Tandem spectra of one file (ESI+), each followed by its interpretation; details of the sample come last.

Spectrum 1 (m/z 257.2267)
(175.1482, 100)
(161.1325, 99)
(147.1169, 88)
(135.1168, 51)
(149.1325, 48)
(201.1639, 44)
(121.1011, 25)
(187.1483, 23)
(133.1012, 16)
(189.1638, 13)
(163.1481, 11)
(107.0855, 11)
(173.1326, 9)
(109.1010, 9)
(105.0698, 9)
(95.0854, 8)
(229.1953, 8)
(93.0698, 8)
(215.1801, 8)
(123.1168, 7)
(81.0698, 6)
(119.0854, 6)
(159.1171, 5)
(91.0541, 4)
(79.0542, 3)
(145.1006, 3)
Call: Ion formula C19H29+; adduct and structure open. Class: Steroids and steroid derivatives. Elutes at 8.5 min.
Candidates, with the chance of each: Androstane-3,17-diol, CC12CCC3C(CCC4CC(O)CCC43C)C1CCC2O as [M+H-2H2O]+ (0.17); CC12CCCC1C1CC=C3CC(O)CCC3(C)C1CC2 as [M+H-H2O]+ (0.09); CC12CCCC=C1CCC1C2CCC2(C)C(O)CCC12 as [M+H-H2O]+ (0.09); none of these (0.65)
Assigned peaks: m/z 81.0698 C6H9+; m/z 91.0541 C7H7+; m/z 93.0698 C7H9+; m/z 95.0854 C7H11+; m/z 105.0698 C8H9+; m/z 107.0855 C8H11+; m/z 109.1010 C8H13+; m/z 119.0854 C9H11+; m/z 121.1011 C9H13+; m/z 123.1168 C9H15+; m/z 133.1012 C10H13+; m/z 135.1168 C10H15+; m/z 147.1169 C11H15+; m/z 149.1325 C11H17+; m/z 159.1171 C12H15+; m/z 161.1325 C12H17+; m/z 163.1481 C12H19+; m/z 173.1326 C13H17+; m/z 175.1482 C13H19+; m/z 187.1483 C14H19+; m/z 189.1638 C14H21+; m/z 201.1639 C15H21+; m/z 229.1953 C17H25+

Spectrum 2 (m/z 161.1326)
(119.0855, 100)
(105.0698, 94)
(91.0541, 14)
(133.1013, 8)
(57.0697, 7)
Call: Ion formula C12H17+; adduct and structure open. Elutes at 9.0 min.
Candidates, with the chance of each: 1-[4-(2-methylpropyl)phenyl]ethan-1-ol, CC(C)Cc1ccc(C(C)O)cc1 as [M+H-H2O]+ (0.37); 1-ethenyl-4-(2-methylpropyl)benzene, C=Cc1ccc(CC(C)C)cc1 as [M+H]+ (0.03); none of these (0.60)
Assigned peaks: m/z 57.0697 C4H9+; m/z 91.0541 C7H7+; m/z 105.0698 C8H9+; m/z 119.0855 C9H11+; m/z 133.1013 C10H13+

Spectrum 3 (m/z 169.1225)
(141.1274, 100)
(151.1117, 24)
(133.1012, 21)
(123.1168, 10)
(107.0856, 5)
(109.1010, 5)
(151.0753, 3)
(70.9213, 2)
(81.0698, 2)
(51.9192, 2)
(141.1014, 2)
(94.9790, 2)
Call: Ion formula C10H17O2+; adduct and structure open. Elutes at 5.9 min.
Assigned peaks: m/z 107.0856 C8H11+; m/z 109.1010 C8H13+; m/z 123.1168 C9H15+; m/z 133.1012 C10H13+; m/z 141.1274 C9H17O+; m/z 151.1117 C10H15O+

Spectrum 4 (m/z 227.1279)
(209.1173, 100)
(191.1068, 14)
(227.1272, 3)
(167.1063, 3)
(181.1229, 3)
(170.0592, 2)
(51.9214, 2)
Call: Ion C12H19O4+, likely [M+H]+ of C12H18O4; structure open. Elutes at 7.1 min.
Candidates for C12H18O4 [M+H]+, with the chance of each: CC1(CC(=O)O)CCC2C1C(=O)OC2(C)C (0.07); 2-butylidene-3-ethylidenehexanedioic acid, CC=C(CCC(=O)O)C(=CCCC)C(=O)O (0.06); none of these (0.87)
Assigned peaks: m/z 191.1068 C12H15O2+; m/z 209.1173 C12H17O3+; m/z 227.1272 C12H19O4+ (precursor)

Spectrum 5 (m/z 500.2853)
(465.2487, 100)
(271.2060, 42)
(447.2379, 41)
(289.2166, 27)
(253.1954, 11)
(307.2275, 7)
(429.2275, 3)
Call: Ion C25H42NO9+, likely [M+NH4]+ of C25H38O9; structure open. Elutes at 7.4 min.
Candidates for C25H38O9 [M+NH4]+, with the chance of each: 11-beta-hydroxyandrosterone-3-glucuronide, CC12CC(O)C3C(CCC4CC(OC5OC(C(=O)O)C(O)C(O)C5O)CCC43C)C1CCC2=O (0.29); CC12CC(O)C3C(CCC4CC(OC(=O)C(O)C(O)C(O)C(O)C=O)CCC43C)C1CCC2=O (0.05); none of these (0.66)
Assigned peaks: m/z 253.1954 C19H25+; m/z 271.2060 C19H27O+; m/z 289.2166 C19H29O2+; m/z 447.2379 C25H35O7+; m/z 465.2487 C25H37O8+

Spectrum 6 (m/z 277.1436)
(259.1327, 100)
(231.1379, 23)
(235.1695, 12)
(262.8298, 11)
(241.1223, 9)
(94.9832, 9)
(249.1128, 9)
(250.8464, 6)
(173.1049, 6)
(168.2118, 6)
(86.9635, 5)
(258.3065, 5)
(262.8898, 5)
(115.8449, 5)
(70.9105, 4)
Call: Ion formula C16H21O4+; adduct and structure open. Elutes at 8.3 min.
Assigned peaks: m/z 231.1379 C15H19O2+; m/z 241.1223 C16H17O2+; m/z 259.1327 C16H19O3+

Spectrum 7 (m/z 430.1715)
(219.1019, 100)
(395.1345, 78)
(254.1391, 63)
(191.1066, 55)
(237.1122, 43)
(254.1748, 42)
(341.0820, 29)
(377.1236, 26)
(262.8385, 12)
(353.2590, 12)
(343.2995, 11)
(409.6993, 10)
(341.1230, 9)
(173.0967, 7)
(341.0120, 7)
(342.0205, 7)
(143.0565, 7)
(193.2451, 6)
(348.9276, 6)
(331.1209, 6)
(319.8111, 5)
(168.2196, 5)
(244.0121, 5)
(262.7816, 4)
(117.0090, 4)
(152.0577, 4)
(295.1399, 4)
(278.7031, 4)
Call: Ion formula C19H28NO10+; adduct and structure open. Elutes at 6.5 min.
Assigned peaks: m/z 173.0967 C12H13O+; m/z 191.1066 C12H15O2+; m/z 219.1019 C13H15O3+; m/z 237.1122 C13H17O4+; m/z 254.1391 C13H20NO4+; m/z 254.1748 C14H24NO3+; m/z 341.1230 C16H21O8+; m/z 377.1236 C19H21O8+

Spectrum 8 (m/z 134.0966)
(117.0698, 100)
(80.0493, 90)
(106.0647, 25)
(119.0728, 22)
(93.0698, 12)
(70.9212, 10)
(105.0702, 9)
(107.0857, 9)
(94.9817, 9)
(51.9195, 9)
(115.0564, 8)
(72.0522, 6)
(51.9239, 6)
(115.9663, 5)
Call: Ion formula C9H12N+; adduct and structure open. Elutes at 6.2 min.
Assigned peaks: m/z 80.0493 C5H6N+; m/z 93.0698 C7H9+; m/z 105.0702 C8H9+; m/z 106.0647 C7H8N+; m/z 107.0857 C8H11+; m/z 117.0698 C9H9+

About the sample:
Organism: Homo sapiens
MS platform: LTQ Orbitrap
Method: positive ionization, DDA, LTQ Orbitrap
Material: urine
Treatment: blueberry (Vaccinium corymbosum) supplement
Time: 60 min
Dataset: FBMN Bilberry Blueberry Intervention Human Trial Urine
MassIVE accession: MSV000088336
